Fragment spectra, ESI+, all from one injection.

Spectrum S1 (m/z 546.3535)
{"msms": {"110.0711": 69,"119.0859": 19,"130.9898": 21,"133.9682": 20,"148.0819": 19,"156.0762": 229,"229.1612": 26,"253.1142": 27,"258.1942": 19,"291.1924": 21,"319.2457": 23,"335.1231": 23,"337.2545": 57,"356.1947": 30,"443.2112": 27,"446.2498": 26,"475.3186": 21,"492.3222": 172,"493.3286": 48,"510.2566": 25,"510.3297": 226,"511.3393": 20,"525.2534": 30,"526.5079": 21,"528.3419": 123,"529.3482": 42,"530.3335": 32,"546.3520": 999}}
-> His-CA, CC(CCC(=O)NC(Cc1cnc[nH]1)C(=O)O)C1CCC2C3C(O)CC4CC(O)CCC4(C)C3CC(O)C12C or a close isomer (C30H47N3O6, [M+H]+). Class: Steroids and steroid derivatives. It comes off at 4.4 min.
Peak formulas, by exact mass: 110.0711 = C5H8N3+; 119.0859 = C9H11+; 156.0762 = C6H10N3O2+; 291.1924 = C13H27N2O5+; 335.1231 = C16H19N2O6+; 337.2545 = C24H33O+; 356.1947 = C17H28N2O6+•; 475.3186 = C27H43N2O5+; 492.3222 = C30H42N3O3+; 493.3286 = C27H45N2O6+; 528.3419 = C30H46N3O5+; 530.3335 = C30H46N2O6+•; 546.3520 = C30H48N3O6+ (precursor)
Ranked candidates for C30H47N3O6 [M+H]+: His-CA, CC(CCC(=O)NC(Cc1cnc[nH]1)C(=O)O)C1CCC2C3C(O)CC4CC(O)CCC4(C)C3CC(O)C12C, p=0.49; none of these, p=0.51

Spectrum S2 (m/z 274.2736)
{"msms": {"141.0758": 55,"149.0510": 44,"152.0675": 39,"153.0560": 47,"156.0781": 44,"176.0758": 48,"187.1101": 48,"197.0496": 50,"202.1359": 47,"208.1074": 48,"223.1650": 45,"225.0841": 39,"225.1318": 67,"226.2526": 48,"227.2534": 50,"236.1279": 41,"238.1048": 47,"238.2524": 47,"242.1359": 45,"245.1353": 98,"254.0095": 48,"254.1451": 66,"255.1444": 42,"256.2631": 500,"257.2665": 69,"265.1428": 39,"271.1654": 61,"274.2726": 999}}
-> Ion formula C16H36NO2+; adduct and structure open. It comes off at 6.3 min.
Peak formulas, by exact mass: 226.2526 = C15H32N+; 238.2524 = C16H32N+; 256.2631 = C16H34NO+; 274.2726 = C16H36NO2+ (precursor)

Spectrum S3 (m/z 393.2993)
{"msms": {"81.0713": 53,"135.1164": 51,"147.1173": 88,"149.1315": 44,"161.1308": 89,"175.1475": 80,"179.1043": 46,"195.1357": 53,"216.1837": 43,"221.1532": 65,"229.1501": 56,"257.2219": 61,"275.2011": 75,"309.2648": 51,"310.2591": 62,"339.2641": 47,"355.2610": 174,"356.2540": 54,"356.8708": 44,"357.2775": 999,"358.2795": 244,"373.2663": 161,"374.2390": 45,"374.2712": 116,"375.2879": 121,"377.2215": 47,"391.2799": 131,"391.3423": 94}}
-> Ion formula C24H41O4+; adduct and structure open. Class: Steroids and steroid derivatives. It comes off at 6.5 min.
Peak formulas, by exact mass: 135.1164 = C10H15+; 147.1173 = C11H15+; 175.1475 = C13H19+; 221.1532 = C14H21O2+; 275.2011 = C18H27O2+; 357.2775 = C24H37O2+; 375.2879 = C24H39O3+
Ranked candidates for C24H40O4 [M+H]+: Hyodeoxycholic acid, CC(CCC(=O)O)C1CCC2C3CC(O)C4CC(O)CCC4(C)C3CCC12C, p=0.11; Deoxycholic acid, CC(CCC(=O)O)C1CCC2C3CCC4CC(O)CCC4(C)C3CC(O)C12C, p=0.06; none of these, p=0.83

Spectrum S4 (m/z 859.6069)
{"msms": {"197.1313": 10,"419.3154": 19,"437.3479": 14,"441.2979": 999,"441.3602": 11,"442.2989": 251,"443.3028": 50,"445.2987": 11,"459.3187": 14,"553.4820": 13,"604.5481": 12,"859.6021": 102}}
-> Ion formula C52H84NaO8+; adduct and structure open. Class: Benzene and substituted derivatives. It comes off at 8.2 min.

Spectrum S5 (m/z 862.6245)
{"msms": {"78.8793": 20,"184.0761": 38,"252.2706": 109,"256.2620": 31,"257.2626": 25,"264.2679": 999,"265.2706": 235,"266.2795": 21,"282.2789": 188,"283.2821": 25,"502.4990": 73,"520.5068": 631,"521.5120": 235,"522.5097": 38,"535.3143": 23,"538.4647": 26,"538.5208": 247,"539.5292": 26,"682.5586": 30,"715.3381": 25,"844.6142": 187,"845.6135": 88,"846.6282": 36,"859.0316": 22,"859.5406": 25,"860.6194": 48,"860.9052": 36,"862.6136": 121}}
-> C46H87NO13, [M+H]+: Hex2Cer 18:1;O2/16:0 or an isomer (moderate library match). Belongs to dihexosylceramide. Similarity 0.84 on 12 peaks. It comes off at 12.1 min.
Peak formulas, by exact mass: 264.2679 = C18H34N+; 282.2789 = C18H36NO+; 502.4990 = C34H64NO+; 520.5068 = C34H66NO2+; 538.5208 = C34H68NO3+; 682.5586 = C40H76NO7+; 844.6142 = C46H86NO12+

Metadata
Source: Mus musculus
Mass spectrometer: maXis
Preparation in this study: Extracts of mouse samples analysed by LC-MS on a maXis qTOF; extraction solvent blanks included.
Genotype: wild type
Model: MUP-uPA
Title: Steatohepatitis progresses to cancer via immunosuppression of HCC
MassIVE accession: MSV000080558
